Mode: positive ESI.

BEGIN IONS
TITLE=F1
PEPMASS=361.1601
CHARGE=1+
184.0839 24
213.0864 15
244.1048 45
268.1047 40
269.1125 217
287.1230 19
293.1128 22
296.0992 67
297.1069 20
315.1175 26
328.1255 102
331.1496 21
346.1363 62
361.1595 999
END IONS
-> Ion C15H25N2O8+, likely [M+H]+ of C15H24N2O8; structure open. Class: Carboxylic acids and derivatives. Retention time: 2.0 min.
Peak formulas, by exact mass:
- m/z 361.1595 C15H25N2O8+ precursor
- m/z 346.1363 C14H22N2O8+•
- m/z 331.1496 C14H23N2O7+
- m/z 328.1255 C14H20N2O7+•
- m/z 315.1175 C13H19N2O7+
- m/z 297.1069 C13H17N2O6+
- m/z 296.0992 C13H16N2O6+•
- m/z 293.1128 C14H17N2O5+
- m/z 287.1230 C12H19N2O6+
- m/z 269.1125 C12H17N2O5+
- m/z 268.1047 C12H16N2O5+•
- m/z 244.1048 C10H16N2O5+•
- m/z 213.0864 C9H13N2O4+
- m/z 184.0839 C8H12N2O3+•

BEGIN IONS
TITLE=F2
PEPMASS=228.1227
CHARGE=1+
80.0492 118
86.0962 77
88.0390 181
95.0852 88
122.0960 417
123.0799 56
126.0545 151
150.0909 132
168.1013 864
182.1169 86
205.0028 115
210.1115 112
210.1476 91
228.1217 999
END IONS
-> The ion is C11H18NO4+. Class: Carboxylic acids and derivatives. Retention time: 2.1 min.
Peak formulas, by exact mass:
- m/z 228.1217 C11H18NO4+ precursor
- m/z 210.1115 C11H16NO3+
- m/z 182.1169 C10H16NO2+
- m/z 168.1013 C9H14NO2+
- m/z 150.0909 C9H12NO+
- m/z 126.0545 C6H8NO2+
- m/z 123.0799 C8H11O+
- m/z 122.0960 C8H12N+
- m/z 95.0852 C7H11+
- m/z 88.0390 C3H6NO2+
- m/z 86.0962 C5H12N+
- m/z 80.0492 C5H6N+

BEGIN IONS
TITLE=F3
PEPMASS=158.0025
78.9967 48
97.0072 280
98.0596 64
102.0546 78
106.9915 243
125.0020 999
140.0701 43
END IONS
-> Unassigned. Retention time: 1.8 min.

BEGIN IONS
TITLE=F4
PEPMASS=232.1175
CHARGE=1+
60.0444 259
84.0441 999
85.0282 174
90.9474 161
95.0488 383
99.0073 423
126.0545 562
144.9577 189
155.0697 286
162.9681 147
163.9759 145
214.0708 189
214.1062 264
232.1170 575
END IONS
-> The ion is C10H18NO5+. Retention time: 1.8 min.
Peak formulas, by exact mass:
- m/z 232.1170 C10H18NO5+ precursor
- m/z 214.1062 C10H16NO4+
- m/z 155.0697 C8H11O3+
- m/z 126.0545 C6H8NO2+
- m/z 99.0073 C4H3O3+
- m/z 95.0488 C6H7O+
- m/z 85.0282 C4H5O2+
- m/z 84.0441 C4H6NO+
- m/z 60.0444 C2H6NO+

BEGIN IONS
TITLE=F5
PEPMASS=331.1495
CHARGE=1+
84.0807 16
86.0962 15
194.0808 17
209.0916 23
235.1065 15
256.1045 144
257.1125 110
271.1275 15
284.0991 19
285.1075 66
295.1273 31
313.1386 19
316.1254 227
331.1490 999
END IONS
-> Ion C14H23N2O7+, likely [M+H]+ of C14H22N2O7; structure open. Retention time: 2.1 min.
Peak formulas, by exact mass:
- m/z 331.1490 C14H23N2O7+ precursor
- m/z 316.1254 C13H20N2O7+•
- m/z 313.1386 C14H21N2O6+
- m/z 295.1273 C14H19N2O5+
- m/z 285.1075 C12H17N2O6+
- m/z 271.1275 C12H19N2O5+
- m/z 257.1125 C11H17N2O5+
- m/z 256.1045 C11H16N2O5+•
- m/z 235.1065 C12H15N2O3+
- m/z 209.0916 C10H13N2O3+
- m/z 194.0808 C10H12NO3+
- m/z 86.0962 C5H12N+
- m/z 84.0807 C5H10N+

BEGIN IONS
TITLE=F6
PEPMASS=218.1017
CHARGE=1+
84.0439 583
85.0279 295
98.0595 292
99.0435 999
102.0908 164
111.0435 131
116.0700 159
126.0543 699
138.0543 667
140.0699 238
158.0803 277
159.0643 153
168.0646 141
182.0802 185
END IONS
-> The ion is C9H16NO5+. Possibly formed in the source. Retention time: 2.2 min.
Peak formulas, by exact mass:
- m/z 182.0802 C9H12NO3+
- m/z 168.0646 C8H10NO3+
- m/z 159.0643 C7H11O4+
- m/z 158.0803 C7H12NO3+
- m/z 140.0699 C7H10NO2+
- m/z 138.0543 C7H8NO2+
- m/z 126.0543 C6H8NO2+
- m/z 116.0700 C5H10NO2+
- m/z 111.0435 C6H7O2+
- m/z 102.0908 C5H12NO+
- m/z 99.0435 C5H7O2+
- m/z 98.0595 C5H8NO+
- m/z 85.0279 C4H5O2+
- m/z 84.0439 C4H6NO+

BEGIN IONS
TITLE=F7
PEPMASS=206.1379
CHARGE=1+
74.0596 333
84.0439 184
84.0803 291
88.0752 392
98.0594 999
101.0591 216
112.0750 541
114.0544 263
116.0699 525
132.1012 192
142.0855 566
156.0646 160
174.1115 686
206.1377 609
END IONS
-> The ion is C9H20NO4+. Retention time: 1.8 min.
Peak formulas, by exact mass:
- m/z 206.1377 C9H20NO4+ precursor
- m/z 174.1115 C8H16NO3+
- m/z 142.0855 C7H12NO2+
- m/z 132.1012 C6H14NO2+
- m/z 116.0699 C5H10NO2+
- m/z 112.0750 C6H10NO+
- m/z 101.0591 C5H9O2+
- m/z 98.0594 C5H8NO+
- m/z 88.0752 C4H10NO+
- m/z 84.0803 C5H10N+
- m/z 84.0439 C4H6NO+
- m/z 74.0596 C3H8NO+

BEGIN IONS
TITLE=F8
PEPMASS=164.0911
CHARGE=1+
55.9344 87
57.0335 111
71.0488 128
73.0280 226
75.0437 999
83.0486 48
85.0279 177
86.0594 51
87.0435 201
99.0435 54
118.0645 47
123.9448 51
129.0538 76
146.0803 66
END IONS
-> The ion is C6H14NO4+. Class: Organooxygen compounds. Retention time: 1.8 min.
Peak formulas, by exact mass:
- m/z 146.0803 C6H12NO3+
- m/z 129.0538 C6H9O3+
- m/z 99.0435 C5H7O2+
- m/z 87.0435 C4H7O2+
- m/z 86.0594 C4H8NO+
- m/z 85.0279 C4H5O2+
- m/z 83.0486 C5H7O+
- m/z 75.0437 C3H7O2+
- m/z 73.0280 C3H5O2+
- m/z 71.0488 C4H7O+
- m/z 57.0335 C3H5O+

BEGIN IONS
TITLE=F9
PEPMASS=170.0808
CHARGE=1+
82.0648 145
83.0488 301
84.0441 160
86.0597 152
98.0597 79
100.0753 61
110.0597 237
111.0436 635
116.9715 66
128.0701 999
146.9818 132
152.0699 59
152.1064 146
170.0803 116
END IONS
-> The ion is C8H12NO3+. Retention time: 1.8 min.
Peak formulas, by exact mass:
- m/z 170.0803 C8H12NO3+ precursor
- m/z 152.0699 C8H10NO2+
- m/z 128.0701 C6H10NO2+
- m/z 111.0436 C6H7O2+
- m/z 110.0597 C6H8NO+
- m/z 100.0753 C5H10NO+
- m/z 98.0597 C5H8NO+
- m/z 86.0597 C4H8NO+
- m/z 84.0441 C4H6NO+
- m/z 83.0488 C5H7O+
- m/z 82.0648 C5H8N+

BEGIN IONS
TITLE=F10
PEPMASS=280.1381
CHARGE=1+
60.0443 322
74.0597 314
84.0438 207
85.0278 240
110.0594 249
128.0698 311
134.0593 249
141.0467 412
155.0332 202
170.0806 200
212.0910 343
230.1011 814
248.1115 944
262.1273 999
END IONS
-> Ion C11H22NO7+, likely [M+H]+ of C11H21NO7; structure open. Class: Organooxygen compounds. Retention time: 1.8 min.
Peak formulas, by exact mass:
- m/z 262.1273 C11H20NO6+
- m/z 248.1115 C10H18NO6+
- m/z 230.1011 C10H16NO5+
- m/z 212.0910 C10H14NO4+
- m/z 170.0806 C8H12NO3+
- m/z 134.0593 C8H8NO+
- m/z 128.0698 C6H10NO2+
- m/z 110.0594 C6H8NO+
- m/z 85.0278 C4H5O2+
- m/z 84.0438 C4H6NO+
- m/z 74.0597 C3H8NO+
- m/z 60.0443 C2H6NO+

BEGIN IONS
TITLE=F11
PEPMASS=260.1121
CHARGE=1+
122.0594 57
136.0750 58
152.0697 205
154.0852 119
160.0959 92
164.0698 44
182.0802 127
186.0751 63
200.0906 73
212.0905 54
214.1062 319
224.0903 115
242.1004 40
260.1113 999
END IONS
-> Ion C11H18NO6+, likely [M+H]+ of C11H17NO6; structure open. Class: Carboxylic acids and derivatives. Retention time: 2.2 min.
Peak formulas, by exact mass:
- m/z 260.1113 C11H18NO6+ precursor
- m/z 242.1004 C11H16NO5+
- m/z 224.0903 C11H14NO4+
- m/z 214.1062 C10H16NO4+
- m/z 212.0905 C10H14NO4+
- m/z 200.0906 C9H14NO4+
- m/z 186.0751 C8H12NO4+
- m/z 182.0802 C9H12NO3+
- m/z 164.0698 C9H10NO2+
- m/z 160.0959 C7H14NO3+
- m/z 154.0852 C8H12NO2+
- m/z 152.0697 C8H10NO2+
- m/z 136.0750 C8H10NO+
- m/z 122.0594 C7H8NO+

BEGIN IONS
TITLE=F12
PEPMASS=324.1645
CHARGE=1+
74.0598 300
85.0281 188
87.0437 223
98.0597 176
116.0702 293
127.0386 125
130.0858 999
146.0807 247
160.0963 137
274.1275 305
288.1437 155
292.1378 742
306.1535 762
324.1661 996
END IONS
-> Ion C13H26NO8+, likely [M+H]+ of C13H25NO8; structure open. Class: Organooxygen compounds. Retention time: 1.8 min.
Peak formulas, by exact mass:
- m/z 324.1661 C13H26NO8+ precursor
- m/z 306.1535 C13H24NO7+
- m/z 292.1378 C12H22NO7+
- m/z 288.1437 C13H22NO6+
- m/z 274.1275 C12H20NO6+
- m/z 160.0963 C7H14NO3+
- m/z 146.0807 C6H12NO3+
- m/z 130.0858 C6H12NO2+
- m/z 127.0386 C6H7O3+
- m/z 116.0702 C5H10NO2+
- m/z 98.0597 C5H8NO+
- m/z 87.0437 C4H7O2+
- m/z 85.0281 C4H5O2+
- m/z 74.0598 C3H8NO+

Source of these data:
Source given for the study: environmental samples
Preparation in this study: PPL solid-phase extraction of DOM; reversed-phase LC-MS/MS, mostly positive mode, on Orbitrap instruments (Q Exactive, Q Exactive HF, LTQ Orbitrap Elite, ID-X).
Extract: PPL solid-phase extraction
Material: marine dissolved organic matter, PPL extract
Method: laboratory 16
Data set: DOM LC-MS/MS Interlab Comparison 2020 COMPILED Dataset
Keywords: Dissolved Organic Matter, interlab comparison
